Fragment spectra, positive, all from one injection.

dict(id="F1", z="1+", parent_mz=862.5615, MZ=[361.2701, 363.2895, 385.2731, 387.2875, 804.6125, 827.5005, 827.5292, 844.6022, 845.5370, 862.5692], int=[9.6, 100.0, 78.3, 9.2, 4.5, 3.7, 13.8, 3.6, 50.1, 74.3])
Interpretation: [M+NH4]+ of C48H77O10P. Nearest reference: BMP 20:3_22:6; the fit is partial. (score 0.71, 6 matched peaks). Retention 5.1 min.
Peak assignments: 363.2895 C23H39O3+ | 862.5692 C48H81NO10P+ precursor

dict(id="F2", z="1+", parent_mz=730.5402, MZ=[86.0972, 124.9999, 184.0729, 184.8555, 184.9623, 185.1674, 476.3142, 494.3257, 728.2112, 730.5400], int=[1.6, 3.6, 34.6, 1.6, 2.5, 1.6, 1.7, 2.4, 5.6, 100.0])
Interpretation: PC 32:2, C40H76NO8P, [M+H]+; phosphatidylcholine by its class-specific fragments. Retention 5.7 min.
Peak assignments: 86.0972 C5H12N+ | 124.9999 C2H6O4P+ | 184.0729 C5H15NO4P+ | 476.3142 C24H47NO6P+ | 494.3257 C24H49NO7P+ | 730.5400 C40H77NO8P+ precursor

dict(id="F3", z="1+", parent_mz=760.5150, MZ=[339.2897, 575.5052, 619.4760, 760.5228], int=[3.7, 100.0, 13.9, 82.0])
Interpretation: PS 34:2, C40H74NO10P, [M+H]+; phosphatidylserine by its class-specific fragments. Sum composition; the individual chains are not resolved. Retention 5.5 min.
Peak assignments: 575.5052 C37H67O4+ loss of C3H8NO6P

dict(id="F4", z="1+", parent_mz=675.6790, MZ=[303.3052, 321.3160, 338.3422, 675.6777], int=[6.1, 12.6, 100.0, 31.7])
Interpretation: Ion formula C44H87N2O2+; adduct and structure open. Class: Fatty Acyls. Estimated probability 0.98. Retention 4.5 min.
Peak assignments: 303.3052 C22H39+ | 321.3160 C22H41O+ | 338.3422 C22H44NO+ | 675.6777 C44H87N2O2+ precursor

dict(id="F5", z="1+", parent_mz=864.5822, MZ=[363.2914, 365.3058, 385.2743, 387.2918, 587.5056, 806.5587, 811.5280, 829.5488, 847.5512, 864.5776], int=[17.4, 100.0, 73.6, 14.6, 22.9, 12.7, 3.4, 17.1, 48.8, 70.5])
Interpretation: Ion formula probably C48H83NO10P+. Retention 5.4 min.
Peak assignments: 365.3058 C23H41O3+ | 385.2743 C25H37O3+ | 587.5056 C38H67O4+ | 847.5512 C48H80O10P+ loss of NH3 | 864.5776 C48H83NO10P+ precursor

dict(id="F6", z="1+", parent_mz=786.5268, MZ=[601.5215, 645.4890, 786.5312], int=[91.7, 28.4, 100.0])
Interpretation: Level 3: PS 36:3 | C42H76NO10P | [M+H]+. Sum composition; the individual chains are not resolved. Retention 5.6 min.
Peak assignments: 601.5215 C39H69O4+ loss of C3H8NO6P | 786.5312 C42H77NO10P+ precursor

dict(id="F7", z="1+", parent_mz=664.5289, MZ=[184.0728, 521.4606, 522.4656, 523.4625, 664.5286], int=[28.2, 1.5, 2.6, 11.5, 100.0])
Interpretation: Lipid: PC O-28:0 (C36H74NO7P, [M+H]+). Only the total of carbons and double bonds is known. Retention 5.6 min.
Peak assignments: 184.0728 C5H15NO4P+ | 522.4656 C29H65NO4P+ loss of C7H10O3 | 664.5286 C36H75NO7P+ precursor

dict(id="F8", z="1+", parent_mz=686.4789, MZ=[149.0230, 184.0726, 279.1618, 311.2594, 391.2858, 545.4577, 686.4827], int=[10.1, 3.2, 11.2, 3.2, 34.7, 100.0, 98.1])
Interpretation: [M+H]+ of PE 32:3, C37H68NO8P (rule-based lipid annotation). Sum composition; the individual chains are not resolved. Retention 5.2 min.
Peak assignments: 149.0230 C8H5O3+ | 279.1618 C19H21NO+• | 391.2858 C24H39O4+ | 545.4577 C35H61O4+ loss of C2H8NO4P | 686.4827 C37H69NO8P+ precursor

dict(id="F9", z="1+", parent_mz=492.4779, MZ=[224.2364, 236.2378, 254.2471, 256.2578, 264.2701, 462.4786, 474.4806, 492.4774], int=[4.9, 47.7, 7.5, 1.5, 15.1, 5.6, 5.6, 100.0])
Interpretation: Ion formula C32H62NO2+; adduct and structure open. Class: Sphingolipids. Estimated probability 1.00. Retention 6.2 min.
Peak assignments: 224.2364 C15H30N+ | 236.2378 C16H30N+ | 254.2471 C16H32NO+ | 492.4774 C32H62NO2+ precursor

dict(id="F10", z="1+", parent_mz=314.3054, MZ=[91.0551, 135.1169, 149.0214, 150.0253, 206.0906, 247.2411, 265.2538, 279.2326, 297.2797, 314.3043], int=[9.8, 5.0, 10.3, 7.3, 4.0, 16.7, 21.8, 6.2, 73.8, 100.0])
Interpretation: Ion formula C19H40NO2+; adduct and structure open. Estimated probability 1.00. Retention 4.9 min.
Peak assignments: 91.0551 C7H7+ | 135.1169 C10H15+ loss of C9H25NO2 | 247.2411 C18H31+ loss of CH9NO2 | 265.2538 C18H33O+ loss of CH7NO | 297.2797 C19H37O2+ loss of NH3 | 314.3043 C19H40NO2+ precursor

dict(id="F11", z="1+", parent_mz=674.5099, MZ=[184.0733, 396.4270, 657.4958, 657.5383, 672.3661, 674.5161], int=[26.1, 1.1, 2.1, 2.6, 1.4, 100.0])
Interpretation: Precursor ion composition C37H73NO7P+; no structure assigned. Retention 5.1 min.
Peak assignments: 184.0733 C5H15NO4P+ | 674.5161 C37H73NO7P+ precursor

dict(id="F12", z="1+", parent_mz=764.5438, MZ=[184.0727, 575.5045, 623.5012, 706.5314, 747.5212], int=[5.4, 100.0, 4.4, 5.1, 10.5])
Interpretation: PG 34:2, C40H75O10P, [M+NH4]+; phosphatidylglycerol (or its isomer BMP) by its class-specific fragments. Retention 5.6 min.
Peak assignments: 575.5045 C37H67O4+ loss of C3H12NO6P | 623.5012 C34H72O7P+ loss of C6H7NO3 | 747.5212 C40H76O10P+ loss of NH3

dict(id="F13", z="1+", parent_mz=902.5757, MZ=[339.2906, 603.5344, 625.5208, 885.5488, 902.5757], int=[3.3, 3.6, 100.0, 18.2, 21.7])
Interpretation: Fragments are those of a phosphatidylinositol. Mass fits PI 38:5, C47H81O13P, as [M+NH4]+. Retention 5.6 min.
Peak assignments: 625.5208 C41H69O4+ | 885.5488 C47H82O13P+ loss of NH3 | 902.5757 C47H85NO13P+ precursor

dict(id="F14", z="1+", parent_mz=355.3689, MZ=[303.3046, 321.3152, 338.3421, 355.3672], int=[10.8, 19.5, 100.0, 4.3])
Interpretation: Ion formula C22H47N2O+; adduct and structure open. Estimated probability 0.97. Retention 4.5 min.
Peak assignments: 338.3421 C22H44NO+ loss of NH3 | 355.3672 C22H47N2O+ precursor

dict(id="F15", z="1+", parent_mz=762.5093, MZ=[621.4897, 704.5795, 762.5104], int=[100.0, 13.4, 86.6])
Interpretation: Lipid: PE 38:7 (C43H72NO8P, [M+H]+). Sum composition; the individual chains are not resolved. Retention 5.8 min.
Peak assignments: 621.4897 C41H65O4+ loss of C2H8NO4P | 762.5104 C43H73NO8P+ precursor

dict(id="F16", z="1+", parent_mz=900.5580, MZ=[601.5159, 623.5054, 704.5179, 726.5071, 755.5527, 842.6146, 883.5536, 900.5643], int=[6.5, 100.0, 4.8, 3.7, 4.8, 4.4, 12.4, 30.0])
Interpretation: Lipid: PI 38:6 (C47H79O13P, [M+NH4]+). Retention 5.4 min.
Peak assignments: 601.5159 C39H69O4+ | 623.5054 C41H67O4+ | 704.5179 C45H71NO3P+ loss of C2H12O10 | 883.5536 C47H82NO12P+• | 900.5643 C47H83NO13P+ precursor

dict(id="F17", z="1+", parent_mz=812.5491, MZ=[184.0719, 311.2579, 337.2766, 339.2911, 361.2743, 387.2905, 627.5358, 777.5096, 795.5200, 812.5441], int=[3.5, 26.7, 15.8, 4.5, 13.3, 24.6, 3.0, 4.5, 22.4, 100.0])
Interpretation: Ion formula C44H79NO10P+; adduct and structure open. Class: Glycerophospholipids. Estimated probability 0.94. Retention 5.0 min.
Peak assignments: 311.2579 C19H35O3+ | 337.2766 C24H35N+• | 339.2911 C21H39O3+ | 361.2743 C23H37O3+ | 387.2905 C25H39O3+ | 627.5358 C41H71O4+ loss of C3H8NO6P | 777.5096 C44H74O9P+ loss of H2O + NH3 | 795.5200 C44H76O10P+ loss of NH3 | 812.5441 C44H79NO10P+ precursor

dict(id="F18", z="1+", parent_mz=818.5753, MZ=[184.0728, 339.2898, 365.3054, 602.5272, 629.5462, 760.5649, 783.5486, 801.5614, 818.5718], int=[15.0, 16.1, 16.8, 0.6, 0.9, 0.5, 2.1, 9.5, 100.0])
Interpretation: The ion is best explained as C47H81NO8P+. Retention 5.9 min.
Peak assignments: 184.0728 C5H15NO4P+ | 339.2898 C21H39O3+ | 365.3054 C23H41O3+ | 818.5718 C47H81NO8P+ precursor

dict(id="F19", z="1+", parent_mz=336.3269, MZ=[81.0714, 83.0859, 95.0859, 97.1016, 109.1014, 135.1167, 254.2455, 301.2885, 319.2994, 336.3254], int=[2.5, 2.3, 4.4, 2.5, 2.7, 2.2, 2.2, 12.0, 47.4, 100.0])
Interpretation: Ion formula C22H42NO+; adduct and structure open. Estimated probability 0.99. Retention 3.8 min.
Peak assignments: 83.0859 C6H11+ | 95.0859 C7H11+ | 97.1016 C7H13+ | 109.1014 C8H13+ | 135.1167 C10H15+ | 301.2885 C22H37+ loss of H2O + NH3 | 319.2994 C22H39O+ loss of NH3 | 336.3254 C22H42NO+ precursor

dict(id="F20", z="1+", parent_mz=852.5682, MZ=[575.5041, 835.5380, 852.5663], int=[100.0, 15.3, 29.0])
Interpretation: Likely formula C43H79O13P ([M+NH4]+, ion C43H83NO13P+). Estimated probability 0.97. Retention 5.4 min.
Peak assignments: 575.5041 C37H67O4+ | 835.5380 C43H80O13P+ loss of NH3 | 852.5663 C43H83NO13P+ precursor

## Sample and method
Organism or sample type: Homo sapiens
Sample: time: 24 h; treatment: oleic acid 200 uM; strain: HuH-7 Lok; medium: delipidated serum DMEM; material: cultured hepatoma cells; method: positive mode QTOF lipidomics; genotype: PPP1R3B overexpression
Title: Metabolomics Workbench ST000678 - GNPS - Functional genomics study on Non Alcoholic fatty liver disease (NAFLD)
